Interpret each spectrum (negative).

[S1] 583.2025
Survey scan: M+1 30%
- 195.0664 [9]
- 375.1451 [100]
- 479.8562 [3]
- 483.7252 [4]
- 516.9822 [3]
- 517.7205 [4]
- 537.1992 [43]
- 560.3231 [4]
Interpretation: Composition C27H35O14-; not identified further. Estimated probability 0.99. RT = 38.4 min CE 35.
Peaks:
m/z 537.1992 C26H33O12-
m/z 375.1451 C20H23O7-
m/z 195.0664 C10H11O4-

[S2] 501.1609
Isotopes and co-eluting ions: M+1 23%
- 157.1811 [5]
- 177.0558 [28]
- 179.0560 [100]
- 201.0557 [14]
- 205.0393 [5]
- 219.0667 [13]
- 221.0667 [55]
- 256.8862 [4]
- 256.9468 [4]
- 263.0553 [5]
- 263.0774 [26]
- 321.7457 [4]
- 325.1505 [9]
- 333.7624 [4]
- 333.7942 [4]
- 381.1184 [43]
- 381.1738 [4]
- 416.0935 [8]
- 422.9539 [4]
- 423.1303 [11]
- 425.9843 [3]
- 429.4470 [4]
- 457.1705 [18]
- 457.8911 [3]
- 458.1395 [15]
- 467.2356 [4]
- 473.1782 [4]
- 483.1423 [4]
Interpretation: Best ion formula, uncertain: C22H29O13-. Estimated probability 0.84. RT = 38.4 min CE 35.
Peaks:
m/z 457.1705 C21H29O11-
m/z 423.1303 C20H23O10-
m/z 381.1184 C18H21O9-
m/z 263.0774 C10H15O8-
m/z 263.0553 C13H11O6-
m/z 221.0667 C8H13O7-
m/z 219.0667 C12H11O4-
m/z 201.0557 C12H9O3-
m/z 179.0560 C6H11O6-
m/z 177.0558 C10H9O3-

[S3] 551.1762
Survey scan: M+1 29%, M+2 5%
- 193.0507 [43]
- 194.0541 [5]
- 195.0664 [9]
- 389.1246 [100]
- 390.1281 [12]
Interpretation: Likely formula C26H32O13 ([M-H]-, ion C26H31O13-). Estimated probability 0.98. RT = 38.5 min CE 35.
Structure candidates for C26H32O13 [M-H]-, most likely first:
0.16 COc1cc(C=CC(=O)O)ccc1OC(CO)C(O)c1ccc(OC2OC(CO)C(O)C(O)C2O)c(OC)c1
0.04 COc1cc(C2OCC3(O)C(c4ccc(OC5OC(CO)C(O)C(O)C5O)c(OC)c4)OCC23O)ccc1O
0.80 not listed
Peaks:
m/z 389.1246 C20H21O8-
m/z 195.0664 C10H11O4-
m/z 193.0507 C10H9O4-

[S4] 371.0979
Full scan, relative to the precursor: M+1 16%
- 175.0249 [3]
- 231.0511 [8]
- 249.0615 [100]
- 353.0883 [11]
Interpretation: Composition C16H19O10-; not identified further. Estimated probability 0.99. RT = 38.8 min CE 35.
Peaks:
m/z 353.0883 C16H17O9-
m/z 249.0615 C9H13O8-
m/z 231.0511 C9H11O7-

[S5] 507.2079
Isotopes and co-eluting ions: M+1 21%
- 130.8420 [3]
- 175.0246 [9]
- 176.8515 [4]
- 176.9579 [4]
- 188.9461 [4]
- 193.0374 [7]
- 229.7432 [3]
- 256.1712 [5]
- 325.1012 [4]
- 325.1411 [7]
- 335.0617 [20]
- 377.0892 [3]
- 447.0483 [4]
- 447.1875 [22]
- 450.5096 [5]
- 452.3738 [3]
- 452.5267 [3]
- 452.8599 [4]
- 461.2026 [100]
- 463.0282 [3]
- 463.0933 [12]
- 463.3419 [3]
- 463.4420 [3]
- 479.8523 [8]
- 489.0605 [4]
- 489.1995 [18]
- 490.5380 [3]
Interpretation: Composition C22H35O13-; not identified further. Estimated probability 0.98. RT = 38.9 min CE 35.
Peaks:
m/z 489.1995 C22H33O12-
m/z 461.2026 C21H33O11-
m/z 447.1875 C20H31O11-
m/z 335.0617 C12H15O11-
m/z 175.0246 C6H7O6-

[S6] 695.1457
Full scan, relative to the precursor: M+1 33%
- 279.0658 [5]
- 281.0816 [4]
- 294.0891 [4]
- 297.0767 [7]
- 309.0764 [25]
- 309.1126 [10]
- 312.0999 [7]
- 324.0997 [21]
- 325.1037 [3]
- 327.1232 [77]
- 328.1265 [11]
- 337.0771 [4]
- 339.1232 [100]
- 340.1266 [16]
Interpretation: Best ion formula, uncertain: C30H31O19-. Estimated probability 0.54. RT = 39.2 min CE 35.
Peaks:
m/z 339.1232 C20H19O5-
m/z 327.1232 C19H19O5-
m/z 324.0997 C19H16O5-•
m/z 309.1126 C19H17O4-
m/z 309.0764 C18H13O5-
m/z 297.0767 C17H13O5-
m/z 281.0816 C17H13O4-
m/z 279.0658 C17H11O4-

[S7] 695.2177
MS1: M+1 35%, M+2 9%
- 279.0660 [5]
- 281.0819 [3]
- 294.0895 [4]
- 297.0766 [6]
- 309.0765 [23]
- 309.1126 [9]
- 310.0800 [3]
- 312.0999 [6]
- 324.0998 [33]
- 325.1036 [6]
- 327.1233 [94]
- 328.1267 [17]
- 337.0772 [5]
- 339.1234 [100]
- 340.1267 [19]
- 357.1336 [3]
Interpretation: Likely formula C32H40O17 ([M-H]-, ion C32H39O17-). Estimated probability 0.96. RT = 39.3 min CE 35.
Peaks:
m/z 339.1234 C20H19O5-
m/z 337.0772 C12H17O11-
m/z 327.1233 C19H19O5-
m/z 324.0998 C19H16O5-•
m/z 309.1126 C19H17O4-
m/z 309.0765 C18H13O5-
m/z 297.0766 C17H13O5-
m/z 279.0660 C17H11O4-

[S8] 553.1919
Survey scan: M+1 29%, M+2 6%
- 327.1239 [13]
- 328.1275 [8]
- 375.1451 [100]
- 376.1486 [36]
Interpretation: Composition C26H33O13-; not identified further. Estimated probability 0.94. RT = 39.6 min CE 35.
Peaks:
m/z 375.1451 C20H23O7-
m/z 327.1239 C19H19O5-

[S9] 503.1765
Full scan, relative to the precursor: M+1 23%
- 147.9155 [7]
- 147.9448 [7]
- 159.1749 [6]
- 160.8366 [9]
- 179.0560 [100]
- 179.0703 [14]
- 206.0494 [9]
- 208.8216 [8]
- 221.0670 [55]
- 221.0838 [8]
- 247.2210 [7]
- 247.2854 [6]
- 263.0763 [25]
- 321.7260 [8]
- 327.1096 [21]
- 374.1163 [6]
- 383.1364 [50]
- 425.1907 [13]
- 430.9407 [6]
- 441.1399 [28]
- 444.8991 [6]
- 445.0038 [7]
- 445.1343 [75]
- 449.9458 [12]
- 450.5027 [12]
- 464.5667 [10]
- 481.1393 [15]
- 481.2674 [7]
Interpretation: Composition C22H31O13-; not identified further. Estimated probability 0.97. RT = 39.7 min CE 35.
Peaks:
m/z 445.1343 C19H25O12-
m/z 441.1399 C20H25O11-
m/z 383.1364 C18H23O9-
m/z 327.1096 C15H19O8-
m/z 263.0763 C10H15O8-
m/z 221.0670 C8H13O7-
m/z 179.0560 C6H11O6-
m/z 159.1749 C10H23O-

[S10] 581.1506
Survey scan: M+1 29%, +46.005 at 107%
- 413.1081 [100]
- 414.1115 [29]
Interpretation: Composition C26H29O15-; not identified further. Estimated probability 0.95. RT = 39.8 min CE 35.
Peaks:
m/z 413.1081 C18H21O11-

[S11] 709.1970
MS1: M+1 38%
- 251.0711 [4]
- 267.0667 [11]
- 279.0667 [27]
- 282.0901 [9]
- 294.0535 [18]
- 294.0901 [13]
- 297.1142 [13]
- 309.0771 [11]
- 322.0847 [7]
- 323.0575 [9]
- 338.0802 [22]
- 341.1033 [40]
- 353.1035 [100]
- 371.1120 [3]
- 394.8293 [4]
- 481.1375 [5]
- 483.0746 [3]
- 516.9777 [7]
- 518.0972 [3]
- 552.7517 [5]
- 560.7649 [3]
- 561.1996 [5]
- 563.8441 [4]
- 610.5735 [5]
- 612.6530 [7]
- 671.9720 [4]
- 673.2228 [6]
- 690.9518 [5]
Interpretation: Best ion formula, uncertain: C32H37O18-. Estimated probability 0.71. RT = 40.4 min CE 35.
Peaks:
m/z 561.1996 C28H33O12-
m/z 353.1035 C20H17O6-
m/z 341.1033 C19H17O6-
m/z 338.0802 C19H14O6-•
m/z 323.0575 C18H11O6-
m/z 309.0771 C18H13O5-
m/z 297.1142 C18H17O4-
m/z 294.0901 C18H14O4-•
m/z 294.0535 C17H10O5-•
m/z 279.0667 C17H11O4-
m/z 267.0667 C16H11O4-
m/z 251.0711 C16H11O3-

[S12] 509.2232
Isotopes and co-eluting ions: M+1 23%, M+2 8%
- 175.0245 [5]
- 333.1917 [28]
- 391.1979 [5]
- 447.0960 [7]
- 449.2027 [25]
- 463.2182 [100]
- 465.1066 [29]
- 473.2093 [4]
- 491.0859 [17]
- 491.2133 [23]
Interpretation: Composition C22H37O13-; not identified further. Estimated probability 0.95. RT = 40.6 min CE 35.
Peaks:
m/z 491.2133 C22H35O12-
m/z 463.2182 C21H35O11-
m/z 449.2027 C20H33O11-
m/z 391.1979 C18H31O9-
m/z 333.1917 C16H29O7-
m/z 175.0245 C6H7O6-

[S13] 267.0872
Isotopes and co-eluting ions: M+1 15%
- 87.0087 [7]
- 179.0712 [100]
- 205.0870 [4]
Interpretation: Likely formula C13H16O6 ([M-H]-, ion C13H15O6-). Estimated probability 0.71. RT = 40.7 min CE 35.
Peaks:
m/z 205.0870 C12H13O3-
m/z 179.0712 C10H11O3-
m/z 87.0087 C3H3O3-

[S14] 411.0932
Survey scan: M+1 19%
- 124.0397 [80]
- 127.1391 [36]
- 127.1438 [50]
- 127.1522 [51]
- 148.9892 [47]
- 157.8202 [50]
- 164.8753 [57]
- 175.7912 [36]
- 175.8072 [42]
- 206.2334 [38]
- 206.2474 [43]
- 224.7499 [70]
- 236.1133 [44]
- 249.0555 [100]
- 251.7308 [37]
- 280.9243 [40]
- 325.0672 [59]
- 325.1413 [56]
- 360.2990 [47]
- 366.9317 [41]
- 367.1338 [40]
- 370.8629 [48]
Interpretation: No confident match or formula. RT = 40.9 min CE 35.

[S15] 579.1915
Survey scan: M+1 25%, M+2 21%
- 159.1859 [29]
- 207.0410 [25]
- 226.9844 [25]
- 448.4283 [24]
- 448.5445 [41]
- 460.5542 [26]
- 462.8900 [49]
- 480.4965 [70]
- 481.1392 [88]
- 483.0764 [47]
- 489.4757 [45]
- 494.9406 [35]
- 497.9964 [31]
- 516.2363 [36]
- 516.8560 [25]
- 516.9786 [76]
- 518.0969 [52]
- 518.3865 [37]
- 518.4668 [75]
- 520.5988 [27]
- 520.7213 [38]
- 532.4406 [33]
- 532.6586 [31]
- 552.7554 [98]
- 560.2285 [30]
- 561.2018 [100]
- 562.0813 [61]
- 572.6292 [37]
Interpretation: Unassigned. RT = 41.0 min CE 35.

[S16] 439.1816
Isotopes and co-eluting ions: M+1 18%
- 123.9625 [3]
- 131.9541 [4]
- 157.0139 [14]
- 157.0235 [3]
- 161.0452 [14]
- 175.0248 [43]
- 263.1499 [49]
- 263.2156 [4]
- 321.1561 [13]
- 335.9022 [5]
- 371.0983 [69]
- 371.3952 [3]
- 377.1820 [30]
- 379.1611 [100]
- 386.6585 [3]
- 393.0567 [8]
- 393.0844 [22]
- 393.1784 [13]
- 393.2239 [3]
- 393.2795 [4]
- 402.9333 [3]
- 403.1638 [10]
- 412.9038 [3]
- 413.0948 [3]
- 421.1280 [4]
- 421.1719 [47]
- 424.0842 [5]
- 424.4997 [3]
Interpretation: Composition C18H31O12-; not identified further. Estimated probability 1.00. RT = 41.1 min CE 35.
Peaks:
m/z 421.1719 C18H29O11-
m/z 393.1784 C17H29O10-
m/z 379.1611 C16H27O10-
m/z 377.1820 C17H29O9-
m/z 321.1561 C14H25O8-
m/z 263.1499 C12H23O6-
m/z 175.0248 C6H7O6-
m/z 161.0452 C6H9O5-
m/z 157.0139 C6H5O5-

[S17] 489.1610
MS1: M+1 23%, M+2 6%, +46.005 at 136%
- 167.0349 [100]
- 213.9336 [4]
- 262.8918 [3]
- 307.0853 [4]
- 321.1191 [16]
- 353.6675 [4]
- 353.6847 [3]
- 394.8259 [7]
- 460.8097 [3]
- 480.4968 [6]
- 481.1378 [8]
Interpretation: Composition C21H29O13-; not identified further. Estimated probability 0.91. RT = 41.6 min CE 35.
Peaks:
m/z 321.1191 C13H21O9-
m/z 167.0349 C8H7O4-

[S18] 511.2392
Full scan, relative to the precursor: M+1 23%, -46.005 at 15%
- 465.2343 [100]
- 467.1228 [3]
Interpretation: Composition C22H39O13-; not identified further. Estimated probability 0.98. RT = 42.2 min CE 35.
Peaks:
m/z 465.2343 C21H37O11-

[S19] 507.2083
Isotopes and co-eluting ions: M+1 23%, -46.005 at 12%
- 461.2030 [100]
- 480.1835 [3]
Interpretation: Composition C22H35O13-; not identified further. Estimated probability 0.92. RT = 42.3 min CE 35.
Peaks:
m/z 461.2030 C21H33O11-

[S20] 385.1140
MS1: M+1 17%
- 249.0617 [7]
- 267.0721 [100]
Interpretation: C17H21O10- fits the precursor and fragments; [M-H]- of C17H22O10. Structure not assigned. RT = 42.9 min CE 35.
Peaks:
m/z 267.0721 C9H15O9-
m/z 249.0617 C9H13O8-

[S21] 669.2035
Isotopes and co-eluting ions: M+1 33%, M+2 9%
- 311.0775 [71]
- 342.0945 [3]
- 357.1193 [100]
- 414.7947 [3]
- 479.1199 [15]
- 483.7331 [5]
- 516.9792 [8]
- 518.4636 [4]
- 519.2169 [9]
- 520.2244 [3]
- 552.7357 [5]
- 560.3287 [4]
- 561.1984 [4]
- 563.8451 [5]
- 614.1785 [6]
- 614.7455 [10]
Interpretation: Composition C30H37O17-; not identified further. Estimated probability 0.97. RT = 44.0 min CE 35.
Peaks:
m/z 561.1984 C28H33O12-
m/z 479.1199 C22H23O12-
m/z 357.1193 C16H21O9-
m/z 311.0775 C14H15O8-

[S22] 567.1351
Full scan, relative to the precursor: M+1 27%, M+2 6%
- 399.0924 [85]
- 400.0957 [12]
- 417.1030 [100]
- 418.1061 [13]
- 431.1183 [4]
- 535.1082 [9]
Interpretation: Likely formula C25H28O15 ([M-H]-, ion C25H27O15-). Estimated probability 0.93. RT = 44.0 min CE 35.
Structure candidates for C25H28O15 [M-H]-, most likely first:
0.15 COc1cc(C(=O)OCC2(O)COC(OC3C(Oc4ccc(O)c(C(=O)O)c4)OCC(O)C3O)C2O)ccc1O
0.85 not listed
Peaks:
m/z 535.1082 C24H23O14-
m/z 431.1183 C18H23O12-
m/z 417.1030 C17H21O12-
m/z 399.0924 C17H19O11-

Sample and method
Listed for the study as a whole: Petroselinum crispum, blank sample
Instrument: LTQ-FT (Thermo Fisher Scientific)
Run details: tissue: root; organism: Petroselinum crispum; cultivar: Paramount; treatment: cultivation shelf grown
Dataset: LC-MS analysis of parsley
